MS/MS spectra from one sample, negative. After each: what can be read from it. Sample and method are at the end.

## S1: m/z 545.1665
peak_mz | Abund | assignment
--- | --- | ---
60.9932 | 594 | CHO3-
88.9881 | 9999 | C2HO4-
89.0244 | 1680 | C3H5O3-
202.0788 | 1196 | 
Result: Formula only (level 4): C27H30O12, [M-H]-.

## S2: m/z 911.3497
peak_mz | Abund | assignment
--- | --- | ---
117.0194 | 477 | C4H5O4-
161.0971 | 364 | 
189.1283 | 308 | 
202.0788 | 321 | 
267.1741 | 372 | 
311.1653 | 498 | C20H23O3-
355.1548 | 940 | C21H23O5-
367.1911 | 1892 | C23H27O4-
411.1808 | 2837 | C24H27O6-
455.1709 | 9999 | C25H27O8-
456.1741 | 688 | 
Result: The ion is C50H55O16-.

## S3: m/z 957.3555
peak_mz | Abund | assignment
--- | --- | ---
202.0788 | 352 | 
267.1749 | 355 | 
367.1912 | 437 | C23H27O4-
411.1813 | 558 | C24H27O6-
455.1712 | 9999 | C25H27O8-
456.1742 | 687 | 
501.1767 | 4004 | C26H29O10-
Result: The ion is C51H57O18-. This ion alone may not settle the call.
